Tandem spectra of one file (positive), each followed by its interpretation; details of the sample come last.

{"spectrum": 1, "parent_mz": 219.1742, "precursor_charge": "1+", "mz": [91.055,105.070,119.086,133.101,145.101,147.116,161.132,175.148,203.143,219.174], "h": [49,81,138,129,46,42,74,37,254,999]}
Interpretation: The ion is C15H23O+. Likely class: Benzene and substituted derivatives. (p = 1.00). It comes off at 13.5 min.
Peak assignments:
- 91.055 C7H7+
- 105.070 C8H9+
- 119.086 C9H11+
- 133.101 C10H13+ loss of C5H10O
- 145.101 C11H13+ loss of C4H10O
- 147.116 C11H15+ loss of C4H8O
- 161.132 C12H17+ loss of C3H6O
- 175.148 C13H19+ loss of C2H4O
- 203.143 C14H19O+ loss of CH4
- 219.174 C15H23O+ precursor

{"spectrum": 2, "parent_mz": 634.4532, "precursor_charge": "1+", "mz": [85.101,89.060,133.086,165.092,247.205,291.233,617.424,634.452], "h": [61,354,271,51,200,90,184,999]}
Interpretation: Formula C33H60O10, ion [M+NH4]+. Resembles Nonoxynol-9 (CCCCCCCCCc1ccc(OCCOCCOCCOCCOCCOCCOCCOCCOCCO)cc1) but not peak for peak; possibly an isomer. (Benzenoids > Phenol ethers). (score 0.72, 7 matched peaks). It comes off at 13.8 min.
Peak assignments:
- 85.101 C6H13+
- 89.060 C4H9O2+
- 133.086 C6H13O3+
- 247.205 C17H27O+
- 291.233 C19H31O2+
- 617.424 C33H61O10+ loss of NH3
- 634.452 C33H64NO10+ precursor

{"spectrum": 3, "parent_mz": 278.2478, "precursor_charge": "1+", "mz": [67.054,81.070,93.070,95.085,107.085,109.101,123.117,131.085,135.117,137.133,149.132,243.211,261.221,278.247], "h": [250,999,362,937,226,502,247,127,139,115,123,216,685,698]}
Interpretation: The ion is C18H32NO+. (p = 0.96). It comes off at 13.9 min.
Peak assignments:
- 67.054 C5H7+
- 81.070 C6H9+
- 93.070 C7H9+
- 95.085 C7H11+
- 107.085 C8H11+
- 109.101 C8H13+
- 123.117 C9H15+
- 131.085 C10H11+
- 135.117 C10H15+
- 137.133 C10H17+
- 149.132 C11H17+
- 243.211 C18H27+ loss of H2O + NH3
- 261.221 C18H29O+ loss of NH3
- 278.247 C18H32NO+ precursor

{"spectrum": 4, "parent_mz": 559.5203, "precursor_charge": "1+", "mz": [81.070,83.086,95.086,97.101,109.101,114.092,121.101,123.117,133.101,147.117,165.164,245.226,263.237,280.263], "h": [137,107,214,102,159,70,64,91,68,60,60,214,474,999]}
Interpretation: The ion is C36H67N2O2+. (p = 0.97). It comes off at 14.8 min.
Peak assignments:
- 81.070 C6H9+
- 83.086 C6H11+
- 95.086 C7H11+
- 97.101 C7H13+
- 109.101 C8H13+
- 114.092 C6H12NO+
- 121.101 C9H13+
- 123.117 C9H15+
- 133.101 C10H13+
- 147.117 C11H15+
- 165.164 C12H21+
- 245.226 C18H29+
- 263.237 C18H31O+
- 280.263 C18H34NO+

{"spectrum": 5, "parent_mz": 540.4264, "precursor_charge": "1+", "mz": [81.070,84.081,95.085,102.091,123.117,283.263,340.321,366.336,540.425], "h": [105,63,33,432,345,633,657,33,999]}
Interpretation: Ion C31H58NO6+, likely [M+H]+ of C31H57NO6; structure open. Likely class: Fatty Acyls. (p = 0.96). It comes off at 14.9 min.
Peak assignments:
- 81.070 C6H9+
- 84.081 C5H10N+
- 95.085 C7H11+
- 102.091 C5H12NO+
- 123.117 C9H15+
- 283.263 C18H35O2+
- 340.321 C21H42NO2+
- 366.336 C23H44NO2+
- 540.425 C31H58NO6+ precursor
Ranked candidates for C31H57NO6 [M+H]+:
- 23% CCCCCCCCCCCCCCCC(=O)OCCN1C(C)(C)CC(OC(=O)CCC(=O)O)CC1(C)C (in silico)
- 77% not listed

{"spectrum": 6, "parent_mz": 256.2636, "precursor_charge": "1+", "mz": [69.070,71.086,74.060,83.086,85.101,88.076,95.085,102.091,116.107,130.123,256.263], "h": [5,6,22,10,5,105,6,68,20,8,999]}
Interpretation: Neutral formula C16H33NO ([M+H]+); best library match Palmitamide, SMILES CCCCCCCCCCCCCCCC(N)=O. The spectrum does not place double bonds or branches. (Lipids and lipid-like molecules > Fatty Acyls). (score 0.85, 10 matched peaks). It comes off at 15.4 min.
Peak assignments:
- 69.070 C5H9+
- 71.086 C5H11+
- 74.060 C3H8NO+
- 83.086 C6H11+
- 85.101 C6H13+
- 88.076 C4H10NO+
- 95.085 C7H11+
- 102.091 C5H12NO+
- 116.107 C6H14NO+
- 130.123 C7H16NO+
- 256.263 C16H34NO+ precursor

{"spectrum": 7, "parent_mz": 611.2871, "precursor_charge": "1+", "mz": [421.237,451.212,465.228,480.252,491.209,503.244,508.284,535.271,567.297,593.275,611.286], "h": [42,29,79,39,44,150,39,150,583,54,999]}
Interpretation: Ion C35H39N4O6+, likely [M+H]+ of C35H38N4O6; structure open. Likely class: Tetrapyrroles and derivatives. (p = 0.98). It comes off at 16.5 min.
Peak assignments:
- 465.228 C29H29N4O2+
- 491.209 C30H27N4O3+
- 535.271 C33H35N4O3+ loss of C2H4O3
- 567.297 C34H39N4O4+ loss of CO2
- 593.275 C35H37N4O5+ loss of H2O
- 611.286 C35H39N4O6+ precursor
Ranked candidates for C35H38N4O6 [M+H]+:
- 19% CCC1c2cc3[nH]c4c(c3C)C(=O)C(C(=O)O)c4c3nc(cc4[nH]c(cc(n2)C1C)c(C(C)=O)c4C)C(C)C3CCC(=O)OC
- 4% CCC1c2cc3[nH]c4c(c3C)C(=O)C(C(=O)OC)c4c3nc(cc4[nH]c(cc(n2)C1C)c(C(C)=O)c4C)C(C)C3CCC(=O)O
- 77% not listed

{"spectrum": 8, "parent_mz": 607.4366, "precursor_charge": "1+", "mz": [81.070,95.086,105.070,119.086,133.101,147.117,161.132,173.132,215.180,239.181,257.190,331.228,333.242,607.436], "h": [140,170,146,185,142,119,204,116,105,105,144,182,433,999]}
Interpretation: Tentative composition C39H59O5+. It comes off at 16.9 min.
Peak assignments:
- 81.070 C6H9+
- 95.086 C7H11+
- 105.070 C8H9+
- 119.086 C9H11+
- 133.101 C10H13+
- 147.117 C11H15+
- 161.132 C12H17+
- 173.132 C13H17+
- 215.180 C16H23+
- 239.181 C18H23+
- 257.190 C18H25O+
- 331.228 C21H31O3+
- 333.242 C21H33O3+
- 607.436 C39H59O5+ precursor

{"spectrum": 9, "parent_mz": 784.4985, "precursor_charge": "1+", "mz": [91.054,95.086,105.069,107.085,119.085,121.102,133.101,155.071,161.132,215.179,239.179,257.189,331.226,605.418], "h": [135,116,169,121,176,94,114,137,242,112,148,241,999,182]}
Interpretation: Lipid: MGDG 18:5_18:5 (C45H66O10, [M+NH4]+). It comes off at 18.1 min.
Peak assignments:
- 91.054 C7H7+
- 95.086 C7H11+
- 105.069 C8H9+
- 107.085 C8H11+
- 119.085 C9H11+
- 121.102 C9H13+
- 133.101 C10H13+
- 155.071 C8H11O3+
- 161.132 C12H17+
- 215.179 C16H23+
- 239.179 C18H23+
- 257.189 C18H25O+
- 331.226 C21H31O3+
- 605.418 C39H57O5+

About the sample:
Organism or sample type: Symbiodiniaceae
MS platform: impact II
Preparation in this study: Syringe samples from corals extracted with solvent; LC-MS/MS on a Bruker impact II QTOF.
Sample: material: cultured algae
Study: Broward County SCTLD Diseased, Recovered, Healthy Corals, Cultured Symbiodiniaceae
Keywords: Stony Coral Tissue Loss Disease, Montastraea cavernosa, Cultured Symbiodiniaceae, Field Corals, Corals, Broward County
Repository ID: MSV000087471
